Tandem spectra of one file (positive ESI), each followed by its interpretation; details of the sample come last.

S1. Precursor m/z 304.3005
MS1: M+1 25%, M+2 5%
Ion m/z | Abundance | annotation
58.0660 | 774 | C3H8N+
59.0499 | 119 | 
69.0706 | 89 | 
82.0657 | 84 | 
82.9454 | 140 | 
90.9772 | 135 | 
91.0548 | 2400 | C7H7+
96.9629 | 240 | 
96.9663 | 79 | 
107.9672 | 105 | 
111.1173 | 102 | C8H15+ (C13H23N lost)
182.1179 | 1333 | 
212.2375 | 2123 | C14H30N+ (C7H8 lost)
304.3003 | 10000 | C21H38N+ precursor
Best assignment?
Benzododecinium, CCCCCCCCCCCC[N+](C)(C)Cc1ccccc1 or a close isomer (C21H38N, [M]+). Class: Benzene and substituted derivatives. Eluted at 12.6 min. CE 27.5.
Possible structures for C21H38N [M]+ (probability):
  Benzododecinium, CCCCCCCCCCCC[N+](C)(C)Cc1ccccc1, p=0.99
  other, p=0.01

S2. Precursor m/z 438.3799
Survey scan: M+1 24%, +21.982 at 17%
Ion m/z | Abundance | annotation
57.0708 | 1235 | C4H9+
71.0863 | 1083 | C5H11+
80.9485 | 4231 | 
89.0603 | 10000 | 
90.9772 | 3162 | 
107.9672 | 2474 | 
133.0862 | 8198 | 
149.1176 | 1164 | C7H17O3+
151.0966 | 881 | C6H15O4+
158.9643 | 1454 | 
177.1125 | 1385 | 
195.1229 | 898 | C8H19O5+
216.9226 | 2476 | 
239.1492 | 3979 | C10H23O6+ (C13H29N lost)
What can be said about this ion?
C23H52NO6+; most likely C23H48O6 as [M+NH4]+. No structure assigned. Class: Organooxygen compounds. Eluted at 12.5 min. CE 27.5.
Possible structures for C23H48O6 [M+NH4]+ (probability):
  2-[2-[2-[2-(2-tridecoxyethoxy)ethoxy]ethoxy]ethoxy]ethanol, CCCCCCCCCCCCCOCCOCCOCCOCCOCCO, p=0.30
  CCCCCCCCCCCC(C)OCCOCCOCCOCCOCCO (in silico), p=0.07
  other, p=0.63

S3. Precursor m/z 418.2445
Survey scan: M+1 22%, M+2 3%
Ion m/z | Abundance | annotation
66.0612 | 983 | 
80.9485 | 428 | 
89.0604 | 377 | 
96.9630 | 384 | 
101.0602 | 696 | C5H9O2+
111.0446 | 925 | C6H7O2+
129.0550 | 3818 | C6H9O3+
133.0862 | 360 | 
147.0654 | 2837 | C6H11O4+
171.1017 | 867 | C9H15O3+
183.1018 | 3052 | C10H15O3+
201.1124 | 10000 | C10H17O4+
255.1601 | 493 | C14H23O4+ (C6H13NO4 lost)
401.2176 | 1032 | C20H33O8+ (NH3 lost)
What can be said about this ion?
Ion formula C20H36NO8+; adduct and structure open. Eluted at 12.6 min. CE 27.5.

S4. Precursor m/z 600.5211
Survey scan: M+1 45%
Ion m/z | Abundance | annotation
57.0708 | 3667 | C4H9+
71.0499 | 3313 | C4H7O+
71.0863 | 2776 | C5H11+
81.0705 | 1982 | C6H9+
85.1019 | 2408 | C6H13+
89.0603 | 5059 | 
95.0861 | 4458 | C7H11+
109.1017 | 2964 | C8H13+
133.0863 | 2180 | 
211.2058 | 1779 | C14H27O+
327.2534 | 4934 | C19H35O4+
355.2847 | 10000 | C21H39O4+
383.3163 | 2539 | C23H43O4+
495.4416 | 5098 | C31H59O4+ (C4H11NO2 lost)
What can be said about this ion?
triacylglycerol; TG 32:0; C35H66O6; [M+NH4]+. Eluted at 12.6 min. CE 27.5.

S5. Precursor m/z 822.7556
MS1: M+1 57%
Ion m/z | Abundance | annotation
57.0707 | 3381 | C4H9+
71.0863 | 3528 | C5H11+
81.0706 | 3801 | C6H9+
83.0862 | 3723 | C6H11+
85.1018 | 2795 | C6H13+
95.0861 | 5435 | C7H11+
96.9642 | 1805 | 
97.1017 | 2861 | C7H13+
109.1016 | 3416 | C8H13+
111.1173 | 2001 | C8H15+
123.1171 | 2162 | 
523.4731 | 7559 | C33H63O4+
549.4885 | 10000 | C35H65O4+
577.5197 | 6289 | C37H69O4+
Identity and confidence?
Level 3: TG 48:1 | C51H96O6 | [M+NH4]+. Sum composition; the individual chains are not resolved. Eluted at 12.7 min. CE 27.5.

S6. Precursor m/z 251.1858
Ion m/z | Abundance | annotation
57.0708 | 1208 | C4H9+ (C8H18O5 lost)
59.0501 | 10000 | C3H7O+ (C9H20O4 lost)
83.0863 | 914 | C6H11+ (C6H16O5 lost)
89.0604 | 4679 | C4H9O2+ (C8H18O3 lost)
95.0497 | 1057 | C6H7O+ (C6H20O4 lost)
95.0861 | 885 | C7H11+ (C5H16O5 lost)
98.9848 | 7625 | 
101.0966 | 4068 | C6H13O+ (C6H14O4 lost)
117.0914 | 1729 | C6H13O2+ (C6H14O3 lost)
133.0863 | 1402 | C6H13O3+ (C6H14O2 lost)
153.0701 | 2006 | 
159.0420 | 2320 | 
233.0365 | 1273 | 
233.1902 | 855 | 
Annotation?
C12H27O5+; most likely C12H26O5 as [M+H]+. No structure assigned. Eluted at 12.6 min. CE 27.5.

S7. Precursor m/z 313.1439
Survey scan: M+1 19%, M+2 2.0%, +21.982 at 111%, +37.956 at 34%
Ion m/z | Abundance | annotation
57.0708 | 924 | C4H9+
59.0500 | 316 | 
71.0863 | 671 | C5H11+
81.0705 | 562 | C6H9+
83.0862 | 373 | 
85.1019 | 367 | 
91.0549 | 10000 | C7H7+
95.0862 | 500 | C7H11+
96.9627 | 348 | 
109.1017 | 391 | 
149.0236 | 3037 | C8H5O3+ (C11H16O lost)
191.0707 | 430 | C11H11O3+ (C8H10O lost)
209.0811 | 559 | C11H13O4+ (C8H8 lost)
Identity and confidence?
Benzyl butyl phthalate, CCCCOC(=O)c1ccccc1C(=O)OCc1ccccc1 or a close isomer (C19H20O4, [M+H]+). Class: Benzene and substituted derivatives. Eluted at 12.6 min. CE 27.5.
Possible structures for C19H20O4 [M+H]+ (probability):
  Benzyl butyl phthalate, CCCCOC(=O)c1ccccc1C(=O)OCc1ccccc1, p=0.90
  other, p=0.10

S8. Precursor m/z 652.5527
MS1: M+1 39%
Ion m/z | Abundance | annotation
65.8974 | 10000 | 
67.0550 | 5645 | C5H7+
71.0499 | 7026 | C4H7O+
81.0706 | 9238 | C6H9+
83.0863 | 4861 | C6H11+
89.0604 | 4778 | 
95.0861 | 8115 | C7H11+
109.1017 | 5503 | C8H13+
353.2686 | 8818 | 
355.2848 | 6943 | C21H39O4+
381.3000 | 9277 | 
407.3157 | 4895 | 
409.3318 | 3943 | C25H45O4+
547.4739 | 5513 | C35H63O4+ (C4H11NO2 lost)
Identity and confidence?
Lipid: TG 36:2 (C39H70O6, [M+NH4]+). Eluted at 12.7 min. CE 27.5.

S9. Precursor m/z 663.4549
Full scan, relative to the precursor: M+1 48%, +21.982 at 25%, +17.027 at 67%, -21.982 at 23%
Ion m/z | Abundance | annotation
55.0296 | 434 | 
57.0708 | 401 | 
383.1412 | 440 | C22H24O4P+
439.2039 | 2878 | C26H32O4P+
495.2667 | 10000 | C30H40O4P+ (C12H24 lost)
499.2619 | 318 | 
551.3292 | 3367 | C34H48O4P+ (C8H16 lost)
555.3242 | 1273 | 
607.3917 | 629 | C38H56O4P+ (C4H8 lost)
611.3873 | 597 | 
Best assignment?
Putatively Tris(2,4-di-tert-butylphenyl)phosphate (C42H63O4P, [M+H]+): CC(C)(C)c1ccc(OP(=O)(Oc2ccc(C(C)(C)C)cc2C(C)(C)C)Oc2ccc(C(C)(C)C)cc2C(C)(C)C)c(C(C)(C)C)c1. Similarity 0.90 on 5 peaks. Eluted at 12.6 min. CE 27.5.

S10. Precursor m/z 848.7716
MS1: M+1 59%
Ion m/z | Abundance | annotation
69.0707 | 2449 | C5H9+
71.0863 | 2137 | C5H11+
81.0706 | 3933 | C6H9+
83.0862 | 3105 | C6H11+
95.0861 | 5347 | C7H11+
97.1017 | 3403 | C7H13+
109.1017 | 3315 | C8H13+
121.1016 | 2625 | 
135.1171 | 2113 | 
265.2527 | 2054 | 
549.4887 | 10000 | C35H65O4+
575.5042 | 5391 | C37H67O4+
577.5198 | 4626 | C37H69O4+
603.5359 | 2104 | C39H71O4+
What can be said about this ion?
Level 3: TG 50:2 | C53H98O6 | [M+NH4]+. Eluted at 12.7 min. CE 27.5.

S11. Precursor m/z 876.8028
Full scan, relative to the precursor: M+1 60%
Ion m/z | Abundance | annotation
67.0551 | 1488 | C5H7+
69.0707 | 1858 | C5H9+
71.0863 | 1497 | C5H11+
81.0706 | 2866 | C6H9+
83.0862 | 2773 | C6H11+
95.0861 | 3745 | C7H11+
97.1017 | 1993 | C7H13+
109.1016 | 2458 | C8H13+
121.1016 | 1465 | 
123.1172 | 1248 | 
135.1171 | 1725 | 
265.2530 | 2123 | C18H33O+
577.5198 | 10000 | C37H69O4+
603.5355 | 4988 | C39H71O4+
What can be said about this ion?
triacylglycerol; TG 52:2; C55H102O6; [M+NH4]+. Sum composition; the individual chains are not resolved. Eluted at 12.7 min. CE 27.5.

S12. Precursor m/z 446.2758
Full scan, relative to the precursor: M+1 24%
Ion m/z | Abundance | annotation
83.0862 | 4614 | C6H11+
101.0603 | 2205 | C5H9O2+
111.0446 | 4773 | C6H7O2+
129.0550 | 10000 | C6H9O3+
141.0913 | 1448 | C8H13O2+
147.0654 | 8687 | C6H11O4+
171.1019 | 1954 | C9H15O3+
183.1021 | 3826 | C10H15O3+
201.1124 | 6436 | C10H17O4+
211.1332 | 6958 | C12H19O3+
229.1438 | 6963 | C12H21O4+
271.1908 | 1599 | C15H27O4+ (C7H13NO4 lost)
283.1903 | 1798 | 
429.2494 | 1528 | C22H37O8+ (NH3 lost)
Annotation?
C22H40NO8+; most likely C22H36O8 as [M+NH4]+. No structure assigned. Eluted at 12.6 min. CE 27.5.
Possible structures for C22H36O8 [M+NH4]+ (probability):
  O=C1CCCCC(=O)OCCCCOC(=O)CCCCC(=O)OCCCCCCO1 (in silico), p=0.09
  CC1(C)COC(=O)CCCCC(=O)OCC(C)(C)COC(=O)CCCCC(=O)OC1, p=0.04
  O=C1CCCCCCC(=O)OCCCCOC(=O)CCCCC(=O)OCCCCO1 (in silico), p=0.03
  other, p=0.84

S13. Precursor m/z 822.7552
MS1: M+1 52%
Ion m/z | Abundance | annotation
57.0708 | 3875 | C4H9+
67.0551 | 2096 | C5H7+
71.0863 | 4253 | C5H11+
81.0706 | 4548 | C6H9+
83.0862 | 3845 | C6H11+
85.1019 | 3345 | C6H13+
95.0861 | 6436 | C7H11+
97.1017 | 2788 | C7H13+
109.1016 | 3999 | C8H13+
123.1171 | 2390 | 
265.2528 | 1921 | 
523.4731 | 6914 | C33H63O4+
549.4886 | 10000 | C35H65O4+
577.5193 | 5156 | 
Which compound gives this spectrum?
Lipid: TG 48:1 (C51H96O6, [M+NH4]+). Eluted at 12.6 min. CE 27.5.

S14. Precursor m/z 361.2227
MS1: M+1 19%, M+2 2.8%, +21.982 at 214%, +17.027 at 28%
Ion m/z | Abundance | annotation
57.0707 | 314 | C4H9+ (piece *CCCC)
129.0186 | 10000 | C5H5O4+
157.0134 | 648 | C6H5O5+
185.0811 | 4976 | C9H13O4+ (C9H20O3 lost)
189.0759 | 354 | 
245.1387 | 743 | 
Annotation?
Neutral formula C18H32O7 ([M+H]+); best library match Tributyl citrate, SMILES CCCCOC(=O)CC(O)(CC(=O)OCCCC)C(=O)OCCCC. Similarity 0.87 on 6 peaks. Eluted at 12.7 min. CE 27.5.

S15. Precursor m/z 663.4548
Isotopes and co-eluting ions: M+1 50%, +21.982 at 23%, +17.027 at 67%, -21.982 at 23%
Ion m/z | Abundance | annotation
55.0297 | 457 | 
57.0708 | 359 | 
383.1414 | 603 | C22H24O4P+
439.2041 | 2861 | C26H32O4P+
495.2668 | 10000 | C30H40O4P+ (C12H24 lost)
551.3294 | 3608 | C34H48O4P+ (C8H16 lost)
555.3242 | 1316 | 
607.3923 | 646 | C38H56O4P+ (C4H8 lost)
611.3873 | 673 | 
Best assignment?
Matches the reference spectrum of Tris(2,4-di-tert-butylphenyl)phosphate. Formula C42H63O4P, ion [M+H]+, structure CC(C)(C)c1ccc(OP(=O)(Oc2ccc(C(C)(C)C)cc2C(C)(C)C)Oc2ccc(C(C)(C)C)cc2C(C)(C)C)c(C(C)(C)C)c1. Class: Organic acids and derivatives / Organic phosphoric acids and derivatives. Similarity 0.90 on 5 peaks. Eluted at 12.8 min. CE 27.5.

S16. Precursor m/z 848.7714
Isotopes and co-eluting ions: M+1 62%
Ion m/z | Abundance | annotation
67.0550 | 1885 | C5H7+
69.0706 | 2362 | C5H9+
71.0863 | 2104 | C5H11+
81.0705 | 4297 | C6H9+
83.0862 | 3235 | C6H11+
95.0861 | 5386 | C7H11+
97.1017 | 2683 | C7H13+
109.1016 | 3279 | C8H13+
121.1016 | 2278 | 
135.1171 | 2273 | 
549.4886 | 10000 | C35H65O4+
575.5040 | 6553 | C37H67O4+
577.5198 | 4351 | C37H69O4+
603.5345 | 2329 | 
Annotation?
[M+NH4]+ of TG 50:2, C53H98O6 (rule-based lipid annotation). Only the total of carbons and double bonds is known. Eluted at 12.5 min. CE 27.5.

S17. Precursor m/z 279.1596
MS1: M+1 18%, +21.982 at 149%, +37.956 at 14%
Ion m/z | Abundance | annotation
57.0708 | 1819 | C4H9+
71.0864 | 540 | C5H11+
80.9486 | 2263 | 
81.0706 | 555 | C6H9+ (C10H14O4 lost)
87.0447 | 649 | C4H7O2+ (C12H16O2 lost)
95.0862 | 687 | C7H11+ (C9H12O4 lost)
101.0602 | 802 | C5H9O2+ (C11H14O2 lost)
109.1017 | 416 | C8H13+ (C8H10O4 lost)
121.1018 | 422 | 
149.0236 | 10000 | C8H5O3+ (C8H18O lost)
164.9210 | 432 | 
167.0341 | 778 | C8H7O4+ (C8H16 lost)
191.0706 | 1613 | C11H11O3+ (C5H12O lost)
209.0811 | 2474 | C11H13O4+ (C5H10 lost)
What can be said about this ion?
C16H23O4+; most likely C16H22O4 as [M+H]+. No structure assigned. Class: Benzene and substituted derivatives. Eluted at 12.6 min. CE 27.5.
Possible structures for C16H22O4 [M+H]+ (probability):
  2-O-pentan-2-yl 1-O-propyl benzene-1,2-dicarboxylate, CCCOC(=O)c1ccccc1C(=O)OC(C)CCC, p=0.06
  Dibutyl phthalate, CCCCOC(=O)c1ccccc1C(=O)OCCCC, p=0.04
  Diisobutyl phthalate, CC(C)COC(=O)c1ccccc1C(=O)OCC(C)C, p=0.03
  other, p=0.87

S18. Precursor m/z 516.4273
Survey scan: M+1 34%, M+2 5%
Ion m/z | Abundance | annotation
57.0707 | 4834 | C4H9+
71.0863 | 1311 | C5H11+
81.0705 | 950 | C6H9+
90.9772 | 895 | 
95.0861 | 1011 | C7H11+
96.9645 | 1083 | 
109.1017 | 1272 | C8H13+
127.1121 | 5425 | C8H15O+
143.0162 | 986 | 
145.1225 | 1805 | C8H17O2+
155.1432 | 2214 | C10H19O+
158.9641 | 998 | 
327.2532 | 5010 | 
355.2846 | 10000 | C21H39O4+ (C8H19NO2 lost)
Annotation?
C29H58NO6+; most likely C29H54O6 as [M+NH4]+. No structure assigned. Class: Glycerolipids. Eluted at 12.5 min. CE 27.5.

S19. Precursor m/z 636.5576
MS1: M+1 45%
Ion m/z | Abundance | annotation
57.0708 | 3979 | C4H9+
67.0551 | 4197 | C5H7+
71.0863 | 2993 | C5H11+
81.0706 | 4788 | C6H9+
83.0862 | 3342 | C6H11+
95.0861 | 7666 | C7H11+
97.1018 | 3784 | C7H13+
109.1017 | 2974 | C8H13+
121.1017 | 3733 | 
313.2741 | 9136 | C19H37O3+
337.2736 | 8525 | 
339.2903 | 10000 | C21H39O3+
363.2901 | 4683 | C23H39O3+
601.5195 | 5181 | 
What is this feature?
Level 3: DG 36:3 | C39H70O5 | [M+NH4]+. Eluted at 12.6 min. CE 27.5.

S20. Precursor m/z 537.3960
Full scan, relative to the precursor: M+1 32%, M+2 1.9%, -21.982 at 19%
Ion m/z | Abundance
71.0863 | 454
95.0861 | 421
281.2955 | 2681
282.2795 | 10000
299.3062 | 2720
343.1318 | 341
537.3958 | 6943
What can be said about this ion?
No confident match or formula. Eluted at 12.6 min. CE 27.5.

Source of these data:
Organism: Homo sapiens
Acquired on: Thermo Q Exactive Orbitrap
Material: adipose tissue
Extract: hexane phase (neutral lipids)
Clinical group: healthy
This injection: chromatography: Reversed phase; Thermo Accucore C18 (150 x 2.1mm,2.6um); extraction phase: HEX; sample source: Abdominal WAT
Study: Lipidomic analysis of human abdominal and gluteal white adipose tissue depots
